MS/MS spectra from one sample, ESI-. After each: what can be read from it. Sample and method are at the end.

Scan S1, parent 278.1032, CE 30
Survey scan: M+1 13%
(59.0138, 24) [C2H3O2-] (71.0137, 20) [C3H3O2-] (99.0083, 16) [C4H3O3- loss of C10H13NO2] (101.0245, 41) [C4H5O3- loss of C10H11NO2] (116.0505, 100) [C8H6N- loss of C6H10O5] (131.0600, 11) (164.8735, 12) (200.8487, 11)
Assignment: Tentative composition C14H16NO5-. It comes off at 0.8 min.

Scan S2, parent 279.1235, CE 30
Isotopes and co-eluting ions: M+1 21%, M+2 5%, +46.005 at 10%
(59.0138, 89) [C2H3O2-] (68.9980, 27) [C3HO2-] (71.0137, 48) [C3H3O2-] (81.0346, 19) [C5H5O- loss of C10H14O4] (85.0292, 22) [C4H5O2- loss of C11H14O3] (97.0293, 21) [C5H5O2- loss of C10H14O3] (109.0295, 59) [C6H5O2- loss of C9H14O3] (111.0451, 36) [C6H7O2- loss of C9H12O3] (121.0292, 35) [C7H5O2- loss of C8H14O3] (122.0373, 19) [C7H6O2-•]
(125.0246, 27) [C6H5O3- loss of C9H14O2] (127.0400, 24) [C6H7O3- loss of C9H12O2] (131.0614, 72) (139.0402, 23) [C7H7O3- loss of C8H12O2] (140.0480, 22) [C7H8O3-•] (145.0770, 28) (157.0772, 34) (179.0284, 45) (191.1078, 48) [C12H15O2- loss of C3H4O3] (192.0430, 25) [C10H8O4-•]
(261.1133, 34) [C15H17O4- loss of H2O] (279.1250, 100) [precursor]
Assignment: Composition C15H19O5-; not identified further. It comes off at 0.9 min.

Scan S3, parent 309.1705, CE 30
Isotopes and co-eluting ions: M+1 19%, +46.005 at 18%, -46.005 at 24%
(59.0138, 22) [C2H3O2-] (61.9883, 2) (87.0087, 2) (99.0086, 100) [C4H3O3-] (99.0449, 5) [C5H7O2-] (117.0191, 4) [C4H5O4- loss of C13H20O] (152.0842, 13) [C9H12O2-•] (167.1076, 6) [C10H15O2- loss of C7H10O3] (179.1078, 6) [C11H15O2- loss of C6H10O3] (190.0995, 2)
(208.1109, 5) (209.1546, 77) [C13H21O2- loss of C4H4O3] (219.1758, 4) [C15H23O- loss of C2H2O4] (221.1915, 4) (227.0927, 3) (227.1644, 2) (247.1708, 8) [C16H23O2- loss of CH2O3] (252.9570, 3) (265.1812, 13) [C16H25O3- loss of CO2] (291.0909, 7)
(291.1972, 5) (309.1706, 25) [precursor]
Assignment: Tentative composition C17H25O5-. It comes off at 1.0 min.

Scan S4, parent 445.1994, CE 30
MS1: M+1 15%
(52.0823, 2) (57.0344, 2) (59.0138, 100) [C2H3O2-] (87.0089, 4) [C3H3O3-] (113.0609, 2) (130.9089, 2) (284.9754, 7) (353.0370, 5) (355.1678, 34) [C18H28O5P- loss of C3H6O3] (385.1778, 26) [C19H30O6P- loss of C2H4O2]
(427.0549, 19)
Assignment: Formula only (level 4): ion C21H34O8P-; adduct uncertain. It comes off at 1.2 min.

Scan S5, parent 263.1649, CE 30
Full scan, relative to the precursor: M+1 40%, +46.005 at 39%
(59.0137, 19) [C2H3O2-] (152.0482, 16) [C8H8O3-•] (174.1672, 11) (263.1646, 100) [precursor]
Assignment: Composition C16H23O3-; not identified further. It comes off at 1.2 min.

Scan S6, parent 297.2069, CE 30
(59.0138, 62) [C2H3O2-] (101.8504, 36) (121.0292, 46) [C7H5O2- loss of C10H24O2] (297.2033, 100)
Assignment: Composition C17H29O4-; not identified further. It comes off at 1.4 min.

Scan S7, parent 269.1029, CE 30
(59.0136, 100) [C2H3O2-] (225.2252, 81)
Assignment: Composition C13H17O6-; not identified further. This ion alone may not settle the call. It comes off at 1.8 min.

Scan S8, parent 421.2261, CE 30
(57.0347, 12) [C3H5O-] (59.0138, 18) [C2H3O2-] (61.9887, 11) (80.9649, 100) [HO3S-] (149.1471, 11) (162.1382, 9) (421.2267, 56) [precursor]
Assignment: Composition C20H37O7S-; not identified further. Likely class: Fatty Acyls. It comes off at 1.9 min.

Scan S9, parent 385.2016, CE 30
(59.0140, 72) [C2H3O2-] (72.0610, 17) (113.0613, 24) [C6H9O2-] (264.7675, 17) (385.2025, 100) [precursor]
Assignment: Composition C23H29O5-; not identified further. It comes off at 2.1 min.

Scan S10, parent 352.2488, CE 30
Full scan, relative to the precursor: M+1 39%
(59.0138, 100) [C2H3O2-] (71.9370, 15) (114.8880, 13) (290.7812, 14) (324.7299, 15)
Assignment: Composition C20H34NO4-; not identified further. It comes off at 2.2 min.

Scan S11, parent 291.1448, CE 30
(59.0138, 100) [C2H3O2-] (189.0723, 38) (291.1472, 58) [precursor]
Assignment: Composition C13H23O7-; not identified further. This ion alone may not settle the call. It comes off at 2.2 min.

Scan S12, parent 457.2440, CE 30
(59.0140, 100) [C2H3O2-] (73.0296, 39) [C3H5O2-] (87.0091, 36) [C3H3O3-] (394.0218, 35)
Assignment: Composition C23H37O9-; not identified further. It comes off at 2.4 min.

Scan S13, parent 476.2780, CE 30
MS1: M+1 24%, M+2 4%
(214.0486, 3) (279.2329, 100) [C18H31O2- loss of C5H12NO5P] (280.2368, 4) (476.2767, 3) [precursor]
Assignment: Likely formula C23H44NO7P ([M-H]-, ion C23H43NO7P-). Likely class: Glycerophospholipids. It comes off at 2.4 min.

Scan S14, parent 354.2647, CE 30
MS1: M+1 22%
(59.0138, 100) [C2H3O2-] (161.8584, 6) (185.7730, 6) (233.1139, 5)
Assignment: Composition C20H36NO4-; not identified further. It comes off at 2.5 min.

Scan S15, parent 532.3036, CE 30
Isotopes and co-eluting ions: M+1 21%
(60.9017, 6) (61.9883, 14) (89.0717, 6) (143.0715, 7) [C7H11O3-] (152.9956, 100) [C3H6O5P-] (250.0491, 10) [C8H13NO6P-] (281.2489, 59) [C18H33O2-] (502.3077, 7) (512.3832, 8) (532.3067, 23) [precursor]
Assignment: Tentative composition C26H47NO8P-. Likely class: Glycerophospholipids. It comes off at 2.5 min.

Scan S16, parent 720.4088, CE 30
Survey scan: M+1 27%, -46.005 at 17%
(100.9336, 17) (109.0658, 100) [C7H9O-] (153.0561, 49) [C8H9O3-] (171.0668, 34) [C8H11O4-] (200.0459, 16) (267.2339, 65) [C17H31O2-] (294.8518, 19) (492.3095, 28) [C24H47NO7P-] (530.0555, 19) (646.3712, 61) [C32H57NO10P- loss of C3H6O2]
Assignment: Composition C35H63NO12P-; not identified further. Likely class: Glycerophospholipids. It comes off at 2.7 min.

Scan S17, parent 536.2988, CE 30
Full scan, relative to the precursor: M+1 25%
(61.9886, 4) (67.9922, 2) (138.8378, 2) (272.0566, 2) (281.2487, 100) [C18H33O2-] (282.2515, 4) (466.0076, 2) (536.2962, 5) [precursor]
Assignment: Tentative composition C25H47NO9P-. It comes off at 2.8 min.

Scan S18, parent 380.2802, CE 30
(59.0138, 100) [C2H3O2-] (61.9883, 23) (186.1529, 14) (375.1973, 16)
Assignment: Composition C22H38NO4-; not identified further. It comes off at 2.9 min.

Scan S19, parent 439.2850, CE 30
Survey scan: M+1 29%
(338.2250, 5) [C23H30O2-•] (339.2326, 2) [C23H31O2- loss of C5H8O2] (382.2148, 4) [C24H30O4-•] (395.2955, 33) [C27H39O2- loss of CO2] (396.2997, 1) (439.2854, 100) [precursor]
Assignment: Composition C28H39O4-; not identified further. It comes off at 2.9 min.

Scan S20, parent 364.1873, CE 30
(59.0138, 71) [C2H3O2-] (61.9883, 68) (106.1081, 21) (301.9553, 20) (303.1648, 24) (304.1659, 100) [C16H22N3O3- loss of C2H4O2]
Assignment: Composition C18H26N3O5-; not identified further. It comes off at 3.0 min.

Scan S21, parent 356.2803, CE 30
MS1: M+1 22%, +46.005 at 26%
(59.0138, 100) [C2H3O2-] (128.8684, 8) (239.9464, 7)
Assignment: Composition C20H38NO4-; not identified further. It comes off at 3.2 min.

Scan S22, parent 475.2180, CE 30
(59.0138, 100) [C2H3O2-]
Assignment: Composition C22H35O11-; not identified further. This ion alone may not settle the call. It comes off at 3.4 min.

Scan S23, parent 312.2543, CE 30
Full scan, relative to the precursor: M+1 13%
(59.0139, 22) [C2H3O2-] (86.0244, 49) [C3H4NO2-] (91.0219, 13) (175.2178, 9) (199.1722, 9) (282.2441, 100) [C17H32NO2- loss of CH2O]
Assignment: Composition C18H34NO3-; not identified further. It comes off at 3.6 min.

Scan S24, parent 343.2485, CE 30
(59.0140, 100) [C2H3O2-] (73.9455, 24) (97.0650, 22) [C6H9O-] (101.0525, 23) (123.8450, 21) (139.0765, 21) [C8H11O2-] (343.2479, 48) [precursor]
Assignment: Composition C19H35O5-; not identified further. It comes off at 3.6 min.

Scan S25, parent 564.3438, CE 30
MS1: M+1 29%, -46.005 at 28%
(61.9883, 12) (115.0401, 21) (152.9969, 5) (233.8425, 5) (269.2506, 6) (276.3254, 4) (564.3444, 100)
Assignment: No confident match or formula. It comes off at 3.7 min.

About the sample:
Source: Caenorhabditis elegans
Instrument: Thermo Orbitrap ID-X Tribrid
Preparation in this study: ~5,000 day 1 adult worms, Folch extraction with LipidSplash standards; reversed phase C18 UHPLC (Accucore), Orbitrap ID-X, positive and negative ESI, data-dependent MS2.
Time: day 1 adult
Method: negative mode lipidomics, C18
Medium: NGM plates with OP50, 51 mM NaCl
Material: whole worms (day 1 adults)
Genotype: osm-8(dr170) mutant
Dataset: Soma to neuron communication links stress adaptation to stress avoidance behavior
